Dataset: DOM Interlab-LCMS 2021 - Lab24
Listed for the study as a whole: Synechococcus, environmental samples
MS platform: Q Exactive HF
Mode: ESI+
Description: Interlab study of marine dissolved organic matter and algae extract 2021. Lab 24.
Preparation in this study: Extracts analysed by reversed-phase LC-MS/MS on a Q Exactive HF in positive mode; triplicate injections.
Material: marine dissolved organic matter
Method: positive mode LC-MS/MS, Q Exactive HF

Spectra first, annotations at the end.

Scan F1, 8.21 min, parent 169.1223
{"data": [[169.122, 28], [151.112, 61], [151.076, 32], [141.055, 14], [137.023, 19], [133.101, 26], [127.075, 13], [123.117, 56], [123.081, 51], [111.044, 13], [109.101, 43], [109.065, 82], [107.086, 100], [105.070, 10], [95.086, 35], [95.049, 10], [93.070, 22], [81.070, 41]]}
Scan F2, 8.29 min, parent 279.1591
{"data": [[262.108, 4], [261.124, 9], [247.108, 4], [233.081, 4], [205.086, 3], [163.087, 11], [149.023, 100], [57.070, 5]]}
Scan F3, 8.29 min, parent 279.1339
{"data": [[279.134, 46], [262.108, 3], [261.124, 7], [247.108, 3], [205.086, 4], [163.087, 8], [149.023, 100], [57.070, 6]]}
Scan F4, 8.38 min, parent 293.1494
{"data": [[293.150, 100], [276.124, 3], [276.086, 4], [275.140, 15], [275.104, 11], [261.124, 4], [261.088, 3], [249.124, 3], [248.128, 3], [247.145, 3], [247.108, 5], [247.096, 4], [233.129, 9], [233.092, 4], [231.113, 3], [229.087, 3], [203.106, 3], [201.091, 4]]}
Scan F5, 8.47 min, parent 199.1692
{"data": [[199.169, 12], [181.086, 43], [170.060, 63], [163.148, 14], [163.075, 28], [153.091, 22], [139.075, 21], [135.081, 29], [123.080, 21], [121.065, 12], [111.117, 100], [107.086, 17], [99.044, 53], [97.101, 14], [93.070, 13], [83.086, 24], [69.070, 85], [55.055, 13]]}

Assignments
F1 (169.1223): Composition C10H17O2+; not identified further.
Peaks:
- 169.122: precursor
- 151.112: C10H15O+ loss of H2O
- 133.101: C10H13+ loss of 2 H2O
- 127.075: C7H11O2+ loss of C3H6
- 123.117: C9H15+ loss of CH2O2
- 123.081: C8H11O+ loss of C2H6O
- 111.044: C6H7O2+ loss of C4H10
- 109.101: C8H13+ loss of C2H4O2
- 109.065: C7H9O+ loss of C3H8O
- 107.086: C8H11+ loss of C2H6O2
- 105.070: C8H9+ loss of C2H8O2
- 95.086: C7H11+ loss of C3H6O2
- 95.049: C6H7O+ loss of C4H10O
- 93.070: C7H9+ loss of C3H8O2
- 81.070: C6H9+ loss of C4H8O2
F2 (279.1591): Likely formula C16H22O4 ([M+H]+, ion C16H23O4+).
Peaks:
- 149.023: C8H5O3+
- 57.070: C4H9+
Ranked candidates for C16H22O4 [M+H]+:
- Dibutyl phthalate, CCCCOC(=O)c1ccccc1C(=O)OCCCC: 32%
- Octyl hydrogen phthalate, CCCCCCCCOC(=O)c1ccccc1C(=O)O: 6%
- Diisobutyl phthalate, CC(C)COC(=O)c1ccccc1C(=O)OCC(C)C: 6%
- Butyl isobutyl phthalate, CCCCOC(=O)c1ccccc1C(=O)OCC(C)C: 4%
- other: 52%
F3 (279.1339): Composition C14H19N2O4+; not identified further.
Peaks:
- 279.134: precursor
- 261.124: C14H17N2O3+ loss of H2O
- 163.087: C9H11N2O+
- 149.023: C8H5O3+
- 57.070: C4H9+
F4 (293.1494): Composition C15H21N2O4+; not identified further.
Peaks:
- 293.150: precursor
- 276.124: C15H18NO4+ loss of NH3
- 275.140: C15H19N2O3+ loss of H2O
- 261.124: C14H17N2O3+ loss of CH4O
- 249.124: C13H17N2O3+ loss of C2H4O
- 248.128: C14H18NO3+ loss of CH3NO
- 247.145: C14H19N2O2+ loss of CH2O2
- 247.108: C13H15N2O3+ loss of C2H6O
- 247.096: C14H15O4+ loss of CH6N2
- 233.129: C13H17N2O2+ loss of C2H4O2
- 233.092: C12H13N2O3+ loss of C3H8O
- 231.113: C13H15N2O2+ loss of C2H6O2
- 229.087: C14H13O3+ loss of CH8N2O
- 203.106: C13H15O2+ loss of C2H6N2O2
- 201.091: C13H13O2+ loss of C2H8N2O2
F5 (199.1692): Composition C12H23O2+; not identified further.
Peaks:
- 199.169: precursor
- 163.148: C12H19+ loss of 2 H2O
- 111.117: C8H15+ loss of C4H8O2
- 107.086: C8H11+ loss of C4H12O2
- 99.044: C5H7O2+
- 97.101: C7H13+
- 93.070: C7H9+
- 83.086: C6H11+
- 69.070: C5H9+
- 55.055: C4H7+
Ranked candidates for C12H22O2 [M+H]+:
- 5-Dodecanolide, CCCCCCCC1CCCC(=O)O1: 8%
- 5,5-dibutyloxolan-2-one, CCCCC1(CCCC)CCC(=O)O1: 6%
- other: 86%
